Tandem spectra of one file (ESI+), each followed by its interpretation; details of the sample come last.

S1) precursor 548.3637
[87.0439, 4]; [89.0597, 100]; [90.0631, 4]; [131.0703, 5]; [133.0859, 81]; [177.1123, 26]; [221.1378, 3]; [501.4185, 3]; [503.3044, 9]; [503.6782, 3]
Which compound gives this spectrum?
Ion C24H54NO12+, likely [M+NH4]+ of C24H50O12; structure open. Class: Organooxygen compounds. Confidence 0.94. Observed at 2.0 min.
Candidates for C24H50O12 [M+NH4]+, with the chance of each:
CCOCCOCCOCCOCCOCCOCCOCCOCCOCCOCCOCCO (in silico): 0.13
something else: 0.87
Assigned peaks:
m/z 177.1123 C8H17O4+
m/z 133.0859 C6H13O3+
m/z 131.0703 C6H11O3+
m/z 89.0597 C4H9O2+
m/z 87.0439 C4H7O2+

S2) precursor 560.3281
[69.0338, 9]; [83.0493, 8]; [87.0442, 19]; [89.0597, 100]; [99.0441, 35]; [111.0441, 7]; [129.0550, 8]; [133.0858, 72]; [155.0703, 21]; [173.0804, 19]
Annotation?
Ion C24H50NO13+, likely [M+NH4]+ of C24H46O13; structure open. Confidence 0.95. Observed at 2.0 min.
Assigned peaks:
m/z 173.0804 C8H13O4+
m/z 155.0703 C8H11O3+
m/z 133.0858 C6H13O3+
m/z 129.0550 C6H9O3+
m/z 111.0441 C6H7O2+
m/z 99.0441 C5H7O2+
m/z 89.0597 C4H9O2+
m/z 87.0442 C4H7O2+
m/z 83.0493 C5H7O+
m/z 69.0338 C4H5O+

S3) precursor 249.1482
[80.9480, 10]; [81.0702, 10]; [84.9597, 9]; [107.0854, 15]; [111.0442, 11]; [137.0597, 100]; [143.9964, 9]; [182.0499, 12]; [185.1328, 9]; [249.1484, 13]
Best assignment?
The ion is C15H21O3+. Confidence 1.00. Observed at 3.0 min.
Assigned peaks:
m/z 249.1484 C15H21O3+ precursor
m/z 185.1328 C14H17+ (CH2O2 + H2O lost)
m/z 137.0597 C8H9O2+ (C7H12O lost)
m/z 111.0442 C6H7O2+ (C9H14O lost)
m/z 107.0854 C8H11+ (C7H10O3 lost)
m/z 81.0702 C6H9+ (C9H12O3 lost)

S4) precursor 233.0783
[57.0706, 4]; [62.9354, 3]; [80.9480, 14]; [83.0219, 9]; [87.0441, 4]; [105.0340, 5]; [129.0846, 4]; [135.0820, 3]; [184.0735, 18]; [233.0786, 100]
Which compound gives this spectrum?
No annotation. Observed at 3.5 min.

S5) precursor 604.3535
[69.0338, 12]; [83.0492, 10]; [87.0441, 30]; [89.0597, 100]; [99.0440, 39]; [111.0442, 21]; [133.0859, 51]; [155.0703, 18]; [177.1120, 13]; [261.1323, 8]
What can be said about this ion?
Ion C26H54NO14+, likely [M+NH4]+ of C26H50O14; structure open. Confidence 0.96. Observed at 2.0 min.
Assigned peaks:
m/z 261.1323 C12H21O6+
m/z 177.1120 C8H17O4+
m/z 155.0703 C8H11O3+
m/z 133.0859 C6H13O3+
m/z 111.0442 C6H7O2+
m/z 99.0440 C5H7O2+
m/z 89.0597 C4H9O2+
m/z 87.0441 C4H7O2+
m/z 83.0492 C5H7O+
m/z 69.0338 C4H5O+

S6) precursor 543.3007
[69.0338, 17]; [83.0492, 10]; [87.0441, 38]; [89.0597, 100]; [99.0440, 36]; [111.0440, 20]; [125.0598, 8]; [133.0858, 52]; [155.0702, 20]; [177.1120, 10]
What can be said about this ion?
Ion C24H47O13+, likely [M+H]+ of C24H46O13; structure open. Confidence 0.92. Observed at 2.0 min.
Candidates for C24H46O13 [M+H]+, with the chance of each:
OCCOCCOCCOCCOCCOC1COC2C(OCCOCCOCCOCCO)COC12 (in silico): 0.09
O=C(O)CCCCC(=O)OCCOCCOCCOCCOCCOCCOCCOCCOCCO: 0.04
something else: 0.87
Assigned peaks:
m/z 177.1120 C8H17O4+
m/z 155.0702 C8H11O3+
m/z 133.0858 C6H13O3+
m/z 125.0598 C7H9O2+
m/z 111.0440 C6H7O2+
m/z 99.0440 C5H7O2+
m/z 89.0597 C4H9O2+
m/z 87.0441 C4H7O2+
m/z 83.0492 C5H7O+
m/z 69.0338 C4H5O+

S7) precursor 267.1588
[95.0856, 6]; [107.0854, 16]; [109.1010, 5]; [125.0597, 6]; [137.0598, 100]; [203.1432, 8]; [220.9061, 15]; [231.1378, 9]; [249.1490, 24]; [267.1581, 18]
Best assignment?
The ion is C15H23O4+. Confidence 1.00. Observed at 3.0 min.
Assigned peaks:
m/z 267.1581 C15H23O4+ precursor
m/z 249.1490 C15H21O3+ (H2O lost)
m/z 231.1378 C15H19O2+ (2 H2O lost)
m/z 203.1432 C14H19O+ (CH2O2 + H2O lost)
m/z 137.0598 C8H9O2+ (C7H14O2 lost)
m/z 125.0597 C7H9O2+ (C8H14O2 lost)
m/z 109.1010 C8H13+ (C7H10O4 lost)
m/z 107.0854 C8H11+ (C7H12O4 lost)
m/z 95.0856 C7H11+ (C8H12O4 lost)

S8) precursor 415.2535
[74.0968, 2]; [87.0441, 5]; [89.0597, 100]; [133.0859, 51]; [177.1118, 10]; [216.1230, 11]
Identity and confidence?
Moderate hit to Nonaethylene glycol, O(CCOCCO)CCOCCOCCOCCOCCOCCOCCO; C18H38O10 as [M+H]+. The formula is firmer than the structure. Observed at 1.9 min.
Assigned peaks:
m/z 177.1118 C8H17O4+
m/z 133.0859 C6H13O3+
m/z 89.0597 C4H9O2+
m/z 87.0441 C4H7O2+

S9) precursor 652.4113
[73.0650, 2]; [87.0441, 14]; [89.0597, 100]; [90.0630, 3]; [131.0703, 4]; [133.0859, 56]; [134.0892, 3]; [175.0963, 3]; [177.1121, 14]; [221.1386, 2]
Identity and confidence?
Formula C28H58O15, ion [M+NH4]+. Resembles HO-PEG14-OH (OCCOCCOCCOCCOCCOCCOCCOCCOCCOCCOCCOCCOCCOCCO) but not peak for peak; possibly an isomer. Observed at 2.2 min.
Assigned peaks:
m/z 221.1386 C10H21O5+
m/z 177.1121 C8H17O4+
m/z 175.0963 C8H15O4+
m/z 133.0859 C6H13O3+
m/z 131.0703 C6H11O3+
m/z 89.0597 C4H9O2+
m/z 87.0441 C4H7O2+
m/z 73.0650 C4H9O+

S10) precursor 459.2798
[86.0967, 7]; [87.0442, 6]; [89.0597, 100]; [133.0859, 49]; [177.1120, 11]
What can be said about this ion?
[M+H]+ of C20H42O11: decaethylene glycol, OCCOCCOCCOCCOCCOCCOCCOCCOCCOCCO. Class: Organooxygen compounds. Confidence 0.91. Observed at 2.0 min.
Candidates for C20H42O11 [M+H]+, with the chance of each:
decaethylene glycol, OCCOCCOCCOCCOCCOCCOCCOCCOCCOCCO: 0.91
something else: 0.09
Assigned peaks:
m/z 177.1120 C8H17O4+ from *CCOCCOCCOCCO
m/z 133.0859 C6H13O3+ from *CCOCCOCCO
m/z 89.0597 C4H9O2+ from *CCOCCO
m/z 87.0442 C4H7O2+

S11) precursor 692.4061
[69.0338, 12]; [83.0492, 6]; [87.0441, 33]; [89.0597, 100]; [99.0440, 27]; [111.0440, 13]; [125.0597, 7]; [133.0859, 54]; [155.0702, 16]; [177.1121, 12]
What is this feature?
Ion C30H62NO16+, likely [M+NH4]+ of C30H58O16; structure open. Confidence 0.98. Observed at 2.2 min.
Assigned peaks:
m/z 177.1121 C8H17O4+
m/z 155.0702 C8H11O3+
m/z 133.0859 C6H13O3+
m/z 125.0597 C7H9O2+
m/z 111.0440 C6H7O2+
m/z 99.0440 C5H7O2+
m/z 89.0597 C4H9O2+
m/z 87.0441 C4H7O2+
m/z 83.0492 C5H7O+
m/z 69.0338 C4H5O+

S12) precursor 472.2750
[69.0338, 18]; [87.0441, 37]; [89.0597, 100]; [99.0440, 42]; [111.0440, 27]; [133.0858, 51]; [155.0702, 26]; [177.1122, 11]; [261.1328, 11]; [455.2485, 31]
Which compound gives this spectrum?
Ion C20H42NO11+, likely [M+NH4]+ of C20H38O11; structure open. Confidence 0.96. Observed at 1.8 min.
Candidates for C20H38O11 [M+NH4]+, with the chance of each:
OCCOCCOCCOCCOC1COC2C(OCCOCCOCCO)COC12 (in silico): 0.12
OCCOCCOCCOCCOC=COC=COCCOCCOCCOCCO (in silico): 0.03
something else: 0.85
Assigned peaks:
m/z 455.2485 C20H39O11+ (NH3 lost)
m/z 177.1122 C8H17O4+
m/z 155.0702 C8H11O3+
m/z 133.0858 C6H13O3+
m/z 111.0440 C6H7O2+
m/z 99.0440 C5H7O2+
m/z 89.0597 C4H9O2+
m/z 87.0441 C4H7O2+
m/z 69.0338 C4H5O+

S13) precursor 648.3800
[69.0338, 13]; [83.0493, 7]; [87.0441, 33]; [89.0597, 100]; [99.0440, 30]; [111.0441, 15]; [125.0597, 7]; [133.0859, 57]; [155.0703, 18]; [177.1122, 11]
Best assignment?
Ion C28H58NO15+, likely [M+NH4]+ of C28H54O15; structure open. Confidence 0.97. Observed at 2.1 min.
Candidates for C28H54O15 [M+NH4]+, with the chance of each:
OCCOCCOCCOCCOCCOCCOC1COC2C(OCCOCCOCCOCCOCCO)COC12 (in silico): 0.14
something else: 0.86
Assigned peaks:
m/z 177.1122 C8H17O4+
m/z 155.0703 C8H11O3+
m/z 133.0859 C6H13O3+
m/z 125.0597 C7H9O2+
m/z 111.0441 C6H7O2+
m/z 99.0440 C5H7O2+
m/z 89.0597 C4H9O2+
m/z 87.0441 C4H7O2+
m/z 83.0493 C5H7O+
m/z 69.0338 C4H5O+

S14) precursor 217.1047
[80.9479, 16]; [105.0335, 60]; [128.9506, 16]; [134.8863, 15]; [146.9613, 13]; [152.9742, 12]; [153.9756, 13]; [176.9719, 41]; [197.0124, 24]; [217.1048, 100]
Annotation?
No confident match or formula. Observed at 2.9 min.

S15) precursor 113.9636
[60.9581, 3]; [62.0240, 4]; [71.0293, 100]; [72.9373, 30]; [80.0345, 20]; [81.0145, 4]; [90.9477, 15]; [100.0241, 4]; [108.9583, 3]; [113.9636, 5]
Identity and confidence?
Not annotated. Observed at 1.9 min.

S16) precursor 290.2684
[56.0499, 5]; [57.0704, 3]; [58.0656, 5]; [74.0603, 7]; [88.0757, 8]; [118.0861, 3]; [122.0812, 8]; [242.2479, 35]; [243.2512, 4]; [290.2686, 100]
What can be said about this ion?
The ion is C16H36NO3+. Class: Organonitrogen compounds. Confidence 0.99. Observed at 3.5 min.
Assigned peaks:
m/z 290.2686 C16H36NO3+ precursor
m/z 242.2479 C15H32NO+ (CH4O2 lost)
m/z 122.0812 C4H12NO3+ (C12H24 lost)
m/z 118.0861 C5H12NO2+ (C11H24O lost)
m/z 88.0757 C4H10NO+
m/z 74.0603 C3H8NO+
m/z 58.0656 C3H8N+
m/z 57.0704 C4H9+
m/z 56.0499 C3H6N+

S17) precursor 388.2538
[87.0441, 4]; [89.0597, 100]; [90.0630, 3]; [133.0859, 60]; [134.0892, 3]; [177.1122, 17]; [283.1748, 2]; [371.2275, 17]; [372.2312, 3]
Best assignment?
[M+NH4]+ of C16H34O9: Octaethylene glycol, OCCOCCOCCOCCOCCOCCOCCOCCO. Class: Organooxygen compounds. Confidence 0.90. Observed at 1.8 min.
Candidates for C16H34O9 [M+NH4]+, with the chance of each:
Octaethylene glycol, OCCOCCOCCOCCOCCOCCOCCOCCO: 0.90
something else: 0.10
Assigned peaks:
m/z 371.2275 C16H35O9+ (NH3 lost)
m/z 177.1122 C8H17O4+ from *CCOCCOCCOCCO
m/z 133.0859 C6H13O3+ from *CCOCCOCCO
m/z 89.0597 C4H9O2+ from *CCOCCO

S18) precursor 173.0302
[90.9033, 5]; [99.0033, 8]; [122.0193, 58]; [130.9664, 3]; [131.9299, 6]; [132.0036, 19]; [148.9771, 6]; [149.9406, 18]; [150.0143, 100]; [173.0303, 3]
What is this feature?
Not annotated. Observed at 3.0 min.

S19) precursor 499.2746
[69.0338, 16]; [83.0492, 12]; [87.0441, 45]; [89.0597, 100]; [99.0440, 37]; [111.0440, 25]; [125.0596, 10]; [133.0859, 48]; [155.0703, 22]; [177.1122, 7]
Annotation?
Ion C22H43O12+, likely [M+H]+ of C22H42O12; structure open. Confidence 0.93. Observed at 1.9 min.
Candidates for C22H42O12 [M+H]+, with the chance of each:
OCCOCCOCCOCCOC1COC2C(OCCOCCOCCOCCO)COC12: 0.43
O=C(CCCCC(=O)OCCOCCOCCOCCO)OCCOCCOCCOCCO: 0.11
something else: 0.46
Assigned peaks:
m/z 177.1122 C8H17O4+
m/z 155.0703 C8H11O3+
m/z 133.0859 C6H13O3+
m/z 125.0596 C7H9O2+
m/z 111.0440 C6H7O2+
m/z 99.0440 C5H7O2+
m/z 89.0597 C4H9O2+
m/z 87.0441 C4H7O2+
m/z 83.0492 C5H7O+
m/z 69.0338 C4H5O+

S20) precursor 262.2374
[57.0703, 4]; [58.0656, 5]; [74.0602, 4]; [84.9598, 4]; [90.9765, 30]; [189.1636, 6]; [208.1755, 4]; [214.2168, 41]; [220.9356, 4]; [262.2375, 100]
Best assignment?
The ion is C14H32NO3+. Class: Organonitrogen compounds. Confidence 0.94. Observed at 3.1 min.
Candidates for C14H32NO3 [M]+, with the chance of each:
CCCCCCCCCC[N+](O)(CCO)CCO (in silico): 0.15
something else: 0.85
Assigned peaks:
m/z 262.2375 C14H32NO3+ precursor
m/z 214.2168 C13H28NO+ (CH4O2 lost)
m/z 74.0602 C3H8NO+ (C11H24O2 lost)
m/z 58.0656 C3H8N+
m/z 57.0703 C4H9+

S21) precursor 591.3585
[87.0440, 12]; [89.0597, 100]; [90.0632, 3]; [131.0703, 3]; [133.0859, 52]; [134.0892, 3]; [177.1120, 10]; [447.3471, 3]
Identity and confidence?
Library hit: HO-PEG13-OH; C26H54O14; [M+H]+; OCCOCCOCCOCCOCCOCCOCCOCCOCCOCCOCCOCCOCCO. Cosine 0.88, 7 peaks. Observed at 2.2 min.
Assigned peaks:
m/z 177.1120 C8H17O4+ from *CCOCCOCCOCCO
m/z 133.0859 C6H13O3+ from *CCOCCOCCO
m/z 131.0703 C6H11O3+
m/z 89.0597 C4H9O2+ from *CCOCCO
m/z 87.0440 C4H7O2+

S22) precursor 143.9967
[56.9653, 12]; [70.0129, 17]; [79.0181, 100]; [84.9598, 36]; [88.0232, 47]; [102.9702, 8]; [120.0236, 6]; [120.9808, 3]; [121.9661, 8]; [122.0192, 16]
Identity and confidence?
No annotation. Observed at 2.1 min.

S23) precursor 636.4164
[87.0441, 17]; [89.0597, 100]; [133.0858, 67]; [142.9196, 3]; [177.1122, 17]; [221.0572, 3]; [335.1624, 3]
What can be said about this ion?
Ion C28H62NO14+, likely [M+NH4]+ of C28H58O14; structure open. Class: Organooxygen compounds. Confidence 0.93. Observed at 2.2 min.
Candidates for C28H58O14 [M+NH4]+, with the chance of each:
CCOCCOCCOCCOCCOCCOCCOCCOCCOCCOCCOCCOCCOCCO: 0.19
OCCOCCOCCOCCOCCOCCOCCCCOCCOCCOCCOCCOCCOCCO (in silico): 0.13
something else: 0.68
Assigned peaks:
m/z 177.1122 C8H17O4+
m/z 133.0858 C6H13O3+
m/z 89.0597 C4H9O2+
m/z 87.0441 C4H7O2+

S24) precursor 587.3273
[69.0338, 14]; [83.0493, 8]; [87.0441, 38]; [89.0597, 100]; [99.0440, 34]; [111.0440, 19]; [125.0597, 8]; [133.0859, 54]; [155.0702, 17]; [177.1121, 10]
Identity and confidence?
Ion C26H51O14+, likely [M+H]+ of C26H50O14; structure open. Confidence 0.90. Observed at 2.1 min.
Candidates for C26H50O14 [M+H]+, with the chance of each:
OCCOCCOCCOCCOCCOC1COC2C(OCCOCCOCCOCCOCCO)COC12 (in silico): 0.09
O=C(CCCCC(=O)OCCOCCOCCOCCOCCO)OCCOCCOCCOCCOCCO (in silico): 0.04
something else: 0.87
Assigned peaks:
m/z 177.1121 C8H17O4+
m/z 155.0702 C8H11O3+
m/z 133.0859 C6H13O3+
m/z 125.0597 C7H9O2+
m/z 111.0440 C6H7O2+
m/z 99.0440 C5H7O2+
m/z 89.0597 C4H9O2+
m/z 87.0441 C4H7O2+
m/z 83.0493 C5H7O+
m/z 69.0338 C4H5O+

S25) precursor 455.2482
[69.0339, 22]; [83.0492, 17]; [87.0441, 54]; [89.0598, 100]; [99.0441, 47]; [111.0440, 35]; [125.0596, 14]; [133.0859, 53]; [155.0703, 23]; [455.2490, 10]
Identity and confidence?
The ion is C20H39O11+. Confidence 0.94. Observed at 1.9 min.
Assigned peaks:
m/z 455.2490 C20H39O11+ precursor
m/z 155.0703 C8H11O3+
m/z 133.0859 C6H13O3+
m/z 125.0596 C7H9O2+
m/z 111.0440 C6H7O2+
m/z 99.0441 C5H7O2+
m/z 89.0598 C4H9O2+
m/z 87.0441 C4H7O2+
m/z 83.0492 C5H7O+
m/z 69.0339 C4H5O+

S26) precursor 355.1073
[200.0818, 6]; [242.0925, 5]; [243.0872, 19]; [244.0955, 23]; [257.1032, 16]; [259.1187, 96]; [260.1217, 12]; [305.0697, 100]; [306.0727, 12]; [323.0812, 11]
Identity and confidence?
Ion C14H19N4O5S+, likely [M+H]+ of C14H18N4O5S; structure open. Confidence 0.97. Observed at 2.9 min.
Assigned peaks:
m/z 323.0812 C13H15N4O4S+ (CH4O lost)
m/z 305.0697 C13H13N4O3S+ (CH6O2 lost)
m/z 259.1187 C13H15N4O2+ (CH4O3S lost)
m/z 257.1032 C13H13N4O2+ (CH6O3S lost)
m/z 244.0955 C12H12N4O2+•
m/z 243.0872 C12H11N4O2+ (C2H8O3S lost)
m/z 242.0925 C13H12N3O2+ (CH7NO3S lost)
m/z 200.0818 C11H10N3O+ (C3H9NO4S lost)

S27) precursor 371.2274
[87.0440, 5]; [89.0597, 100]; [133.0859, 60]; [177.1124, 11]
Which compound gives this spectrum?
[M+H]+ of C16H34O9: Octaethylene glycol, OCCOCCOCCOCCOCCOCCOCCOCCO. Class: Organooxygen compounds. Confidence 0.92. Observed at 1.8 min.
Candidates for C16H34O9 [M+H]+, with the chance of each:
Octaethylene glycol, OCCOCCOCCOCCOCCOCCOCCOCCO: 0.92
something else: 0.08
Assigned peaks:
m/z 177.1124 C8H17O4+ from *CCOCCOCCOCCO
m/z 133.0859 C6H13O3+ from *CCOCCOCCO
m/z 89.0597 C4H9O2+ from *CCOCCO
m/z 87.0440 C4H7O2+

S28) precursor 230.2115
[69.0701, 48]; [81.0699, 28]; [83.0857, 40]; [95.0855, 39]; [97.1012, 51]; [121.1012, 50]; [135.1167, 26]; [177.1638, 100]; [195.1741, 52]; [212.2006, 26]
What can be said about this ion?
The ion is C13H28NO2+. Confidence 0.99. Observed at 3.1 min.
Assigned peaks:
m/z 212.2006 C13H26NO+ (H2O lost)
m/z 195.1741 C13H23O+ (H2O + NH3 lost)
m/z 177.1638 C13H21+ (2 H2O + NH3 lost)
m/z 135.1167 C10H15+ (C3H13NO2 lost)
m/z 121.1012 C9H13+ (C4H15NO2 lost)
m/z 97.1012 C7H13+ (C6H15NO2 lost)
m/z 95.0855 C7H11+ (C6H17NO2 lost)
m/z 83.0857 C6H11+ (C7H17NO2 lost)
m/z 81.0699 C6H9+ (C7H19NO2 lost)
m/z 69.0701 C5H9+ (C8H19NO2 lost)

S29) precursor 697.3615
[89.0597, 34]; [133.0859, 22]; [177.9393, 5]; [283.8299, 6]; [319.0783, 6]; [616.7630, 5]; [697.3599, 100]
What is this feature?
Ion C30H58NaO16+, likely [M+Na]+ of C30H58O16; structure open. Another ion of the same compound would help confirm this. Confidence 0.91. Observed at 2.2 min.
Assigned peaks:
m/z 697.3599 C30H58NaO16+ precursor
m/z 133.0859 C6H13O3+
m/z 89.0597 C4H9O2+

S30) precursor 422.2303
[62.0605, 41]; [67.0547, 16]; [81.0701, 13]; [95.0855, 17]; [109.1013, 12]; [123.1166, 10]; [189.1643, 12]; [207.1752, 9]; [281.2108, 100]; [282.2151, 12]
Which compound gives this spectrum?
lysophosphatidylethanolamine; LPE 14:2; C19H36NO7P; [M+H]+. The chain is known only by its carbons and double bonds. Observed at 3.5 min.
Assigned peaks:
m/z 281.2108 C17H29O3+ (C2H8NO4P lost)
m/z 207.1752 C14H23O+
m/z 189.1643 C14H21+
m/z 123.1166 C9H15+
m/z 109.1013 C8H13+
m/z 95.0855 C7H11+
m/z 81.0701 C6H9+
m/z 67.0547 C5H7+
m/z 62.0605 C2H8NO+

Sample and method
Organism or sample type: Leptospira
Instrument: Q Exactive
Preparation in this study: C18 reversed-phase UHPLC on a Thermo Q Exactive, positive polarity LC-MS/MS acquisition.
Method: C18 RP-UHPLC Q Exactive positive mode
Medium: EMJH medium
